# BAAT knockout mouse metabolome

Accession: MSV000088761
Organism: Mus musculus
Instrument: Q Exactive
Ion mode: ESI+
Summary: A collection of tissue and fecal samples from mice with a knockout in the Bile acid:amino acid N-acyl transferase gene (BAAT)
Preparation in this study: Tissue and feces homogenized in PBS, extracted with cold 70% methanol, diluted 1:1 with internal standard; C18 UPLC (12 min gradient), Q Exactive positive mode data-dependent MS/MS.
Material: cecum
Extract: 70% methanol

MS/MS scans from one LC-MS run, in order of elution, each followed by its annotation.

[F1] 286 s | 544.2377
(365.1588, 999) C19H25O7+, (347.1483, 636) C19H23O6+, (319.1535, 350) C18H23O5+, (301.1434, 492) C18H21O4+, (291.1219, 469) C16H19O5+, (273.1481, 704) C17H21O3+, (273.1122, 371) C16H17O4+, (255.1376, 191) C17H19O2+, (245.1170, 672) C15H17O3+, (229.1212, 84) C15H17O2+, (227.1425, 133) C16H19O+, (227.1066, 292) C15H15O2+, (201.0911, 142) C13H13O2+, (199.1116, 160) C14H15O+, (199.0754, 111) C13H11O2+, (185.1322, 189) C14H17+, (185.0975, 62), (183.1161, 63) C14H15+, (181.1011, 87) C14H13+, (171.1175, 57) C13H15+, (171.0804, 55) C12H11O+, (157.1012, 65) C12H13+, (157.0640, 57) C11H9O+, (143.0853, 112) C11H11+, (131.0854, 48) C10H11+, (129.0693, 59) C10H9+, (85.0285, 98) C4H5O2+, (84.0807, 47)
Interpretation: Ion C25H38NO12+, likely [M+NH4]+ of C25H34O12; structure open.
Chance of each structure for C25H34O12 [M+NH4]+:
10% C=C1CC23CC1(OC1OC(CO)C(O)C(O)C1O)CCC2C12CC(O)C(O)C(C)(C(=O)O1)C2C3C(=O)O
4% Phaseolus epsilon, C=C1CC23CC1(O)CCC2C12CC(OC4OC(CO)C(O)C(O)C4O)C(O)C(C)(C(=O)O1)C2C3C(=O)O
86% not listed

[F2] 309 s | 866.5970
(764.2943, 74), (561.3268, 78) C28H49O11+, (407.2796, 95) C24H39O5+, (389.2675, 325) C24H37O4+, (371.2541, 320), (353.2492, 320), (255.2108, 130) C19H27+, (159.0918, 70), (136.0757, 186) C8H10NO+, (130.0655, 95) C9H8N+, (129.1022, 420), (120.0806, 301) C8H10N+, (110.0710, 319), (104.0525, 67), (102.0545, 103) C4H8NO2+, (101.0708, 102), (91.0542, 90) C7H7+, (87.0552, 87), (86.0963, 610) C5H12N+, (84.0807, 763) C5H10N+, (84.0442, 376) C4H6NO+, (74.0600, 128) C3H8NO+, (72.0807, 390) C4H10N+, (70.0651, 999) C4H8N+, (69.0698, 70) C5H9+, (61.0108, 89), (56.0498, 200) C3H6N+, (55.0542, 75) C4H7+
Interpretation: The ion is C48H84NO12+. This ion alone may not settle the call.

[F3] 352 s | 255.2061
(255.2063, 112) C14H27N2O2+ (precursor), (237.1958, 39), (129.1021, 999) C6H13N2O+, (127.1112, 22), (112.0754, 31), (111.0916, 11), (109.1011, 14), (101.1073, 16), (84.0807, 590) C5H10N+, (69.0699, 22), (67.0542, 12), (57.0700, 137) C4H9+, (56.0496, 11)
Interpretation: The ion is C14H27N2O2+.

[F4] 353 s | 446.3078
(446.3073, 544) C27H44NO2S+ (precursor), (428.2968, 240) C27H42NOS+ loss of H2O, (398.3061, 56) C26H40NO2+ loss of CH4S, (337.2518, 146) C24H33O+, (319.2414, 77) C24H31+, (213.1632, 39) C16H21+, (177.1272, 39) C12H17O+, (174.0941, 54) C8H16NOS+, (173.1324, 43) C13H17+, (161.1322, 89) C12H17+, (159.1165, 83) C12H15+, (157.1006, 39) C12H13+, (147.1164, 95) C11H15+, (145.1006, 74) C11H13+, (143.0853, 40), (133.1009, 80) C10H13+, (131.0853, 47) C10H11+, (121.1009, 42) C9H13+, (119.0854, 93) C9H11+, (109.1009, 42), (107.0853, 79) C8H11+, (105.0698, 81) C8H9+, (95.0855, 78) C7H11+, (93.0696, 86), (92.0527, 260) C3H10NS+, (81.0698, 89) C6H9+, (75.0262, 999) C3H7S+, (67.0542, 38)
Interpretation: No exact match. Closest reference: Met-bMCA, CSCCC(NC(=O)CCC(C)C1CCC2C3C(O)C(O)C4CC(O)CCC4(C)C3CCC12C)C(=O)O ([M+H-2H2O]+ 504.3142), shifted by -58.0055 (-C2H2O2). That gives C27H44NO2S+. The scaffold is a hypothesis.

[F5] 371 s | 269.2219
(269.2219, 119) C15H29N2O2+ (precursor), (251.2113, 51) C15H27N2O+ loss of H2O, (129.1021, 999) C6H13N2O+, (123.1167, 51) C9H15+, (112.0758, 19) C6H10NO+, (101.1071, 14) C5H13N2+, (84.0807, 493) C5H10N+, (81.0698, 104) C6H9+, (69.0699, 15) C5H9+, (67.0542, 18) C5H7+, (57.0701, 12) C4H9+
Interpretation: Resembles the [M+H-H2O]+ spectrum of 3-hydroxylauroyl lysine (CCCCCCCCCC(O)CC(=O)NC(CCCCN)C(=O)O, m/z 327.2642); the precursor differs by -C3H6O. That gives C15H29N2O2+. Treat the relationship as a lead only.

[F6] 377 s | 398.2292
(380.2192, 57) C17H35NO6P+ loss of H2O, (337.1763, 60) C15H30O6P+ loss of C2H7NO, (336.7690, 41), (280.9106, 36), (270.2275, 36), (257.2372, 62), (257.2104, 999) C15H29O3+, (256.2154, 37), (226.2162, 125) C14H28NO+, (155.0110, 43) C3H8O5P+, (118.0861, 65) C5H12NO2+, (114.0659, 41), (109.1010, 73) C8H13+, (107.0853, 38), (96.0133, 35), (95.0854, 111) C7H11+, (91.0671, 36), (86.0423, 37), (85.1009, 87) C6H13+, (81.0698, 65) C6H9+, (71.0855, 102) C5H11+, (67.0543, 83) C5H7+, (62.0601, 213) C2H8NO+, (57.0699, 286) C4H9+, (57.0337, 52) C3H5O+, (55.0544, 46) C4H7+, (50.9513, 28)
Interpretation: lysophosphatidylethanolamine; LPE 12:0; C17H36NO7P; [M+H]+.

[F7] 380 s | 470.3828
(417.3347, 582) C27H45O3+ loss of 2 H2O + NH3, (399.3249, 802) C27H43O2+ loss of H9NO3, (381.3143, 999) C27H41O+ loss of H11NO4, (363.3041, 148), (255.2113, 107) C19H27+, (253.1934, 106), (227.1790, 110) C17H23+, (213.1632, 175) C16H21+, (201.1629, 94) C15H21+, (173.1320, 99) C13H17+, (171.1167, 113) C13H15+, (161.1318, 115) C12H17+, (159.1169, 205) C12H15+, (147.1171, 186) C11H15+, (145.1013, 271) C11H13+, (133.1012, 142) C10H13+, (131.0856, 95) C10H11+, (121.1009, 100) C9H13+, (119.0855, 226) C9H11+, (109.1012, 307) C8H13+, (107.0855, 215) C8H11+, (105.0699, 142) C8H9+, (104.1071, 126), (95.0854, 209) C7H11+, (93.0699, 151) C7H9+, (81.0698, 234) C6H9+, (69.0698, 112) C5H9+, (67.0542, 119) C5H7+
Interpretation: The ion is C27H52NO5+.

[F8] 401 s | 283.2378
(283.2368, 81) C16H31N2O2+ (precursor), (265.2701, 24), (265.2267, 29), (253.2693, 26), (252.2678, 33), (230.2408, 18), (148.0037, 17), (129.1021, 999) C6H13N2O+, (112.0754, 31), (95.0855, 70) C7H11+, (93.0698, 33), (84.8775, 16), (84.0807, 687) C5H10N+, (83.0856, 34), (81.0698, 79) C6H9+, (79.0540, 31), (75.0312, 17), (71.0854, 54) C5H11+, (70.0652, 16), (69.0700, 82) C5H9+, (67.0542, 59) C5H7+, (57.0700, 62) C4H9+, (56.0497, 79) C3H6N+, (55.0810, 15), (55.0545, 86) C4H7+
Interpretation: The ion is C16H31N2O2+.

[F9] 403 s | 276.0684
(276.0682, 731) C14H14NO3S+ (precursor), (244.0421, 166) C13H10NO2S+ loss of CH4O, (216.0475, 339) C12H10NOS+ loss of C2H4O2, (203.0396, 29), (202.0318, 999) C11H8NOS+ loss of C3H6O2, (201.0246, 30), (183.0677, 20), (175.0208, 27), (174.0370, 56) C10H8NS+, (172.0749, 61) C11H10NO+, (171.0678, 194) C11H9NO+•, (169.0520, 265) C11H7NO+•, (168.0440, 23), (158.0597, 258) C10H8NO+, (155.0722, 14), (149.0954, 21), (147.0263, 16), (144.0809, 23), (143.0728, 80), (140.0494, 26), (130.0652, 18), (130.0290, 14), (115.0541, 17), (105.0698, 19), (95.0850, 13), (91.0699, 21), (71.0854, 13), (57.0700, 25)
Interpretation: The ion is C14H14NO3S+.

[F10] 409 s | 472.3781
(472.3780, 999) C30H50NO3+ (precursor), (455.3547, 84), (454.3669, 327) C30H48NO2+ loss of H2O, (437.3416, 77) C30H45O2+ loss of H2O + NH3, (203.1432, 78) C14H19O+, (187.1489, 55) C14H19+, (175.1487, 63) C13H19+, (173.1329, 93) C13H17+, (161.1318, 56) C12H17+, (159.1169, 68) C12H15+, (147.1157, 59) C11H15+, (145.1013, 59) C11H13+, (143.0849, 62) C11H11+, (133.1011, 118) C10H13+, (131.0854, 58) C10H11+, (123.1166, 57) C9H15+, (121.1010, 141) C9H13+, (119.0854, 135) C9H11+, (109.1010, 91) C8H13+, (107.0854, 143) C8H11+, (105.0698, 136) C8H9+, (95.0854, 133) C7H11+, (93.0697, 82) C7H9+, (91.0695, 78), (84.0805, 61) C5H10N+, (82.0650, 452) C5H8N+, (81.0697, 124) C6H9+, (67.0544, 67) C5H7+
Interpretation: The ion is C30H50NO3+.

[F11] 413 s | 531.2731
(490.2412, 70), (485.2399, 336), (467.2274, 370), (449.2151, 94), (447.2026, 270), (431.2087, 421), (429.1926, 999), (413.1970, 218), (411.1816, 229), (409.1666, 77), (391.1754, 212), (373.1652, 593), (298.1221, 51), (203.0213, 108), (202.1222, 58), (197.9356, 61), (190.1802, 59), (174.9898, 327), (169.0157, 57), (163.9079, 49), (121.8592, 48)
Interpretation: Not annotated.

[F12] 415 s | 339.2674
(339.2673, 999) C24H35O+ (precursor), (321.2569, 549) C24H33+ loss of H2O, (295.2416, 45) C22H31+ loss of C2H4O, (265.1938, 72) C20H25+ loss of C4H10O, (227.1789, 56) C17H23+, (201.1640, 42) C15H21+, (175.1481, 45) C13H19+, (173.1323, 91) C13H17+, (171.1158, 56) C13H15+, (161.1320, 46) C12H17+, (159.1166, 91) C12H15+, (157.1009, 56) C12H13+, (149.1326, 53) C11H17+, (147.1167, 71) C11H15+, (145.1008, 72) C11H13+, (135.1167, 71) C10H15+, (133.1007, 78) C10H13+, (131.0855, 69) C10H11+, (121.1008, 58) C9H13+, (119.0851, 118) C9H11+, (109.1007, 46) C8H13+, (107.0853, 97) C8H11+, (105.0696, 88) C8H9+, (95.0855, 95) C7H11+, (93.0696, 116) C7H9+, (83.0852, 54) C6H11+, (81.0697, 127) C6H9+, (69.0697, 41) C5H9+
Interpretation: The ion is C24H35O+.
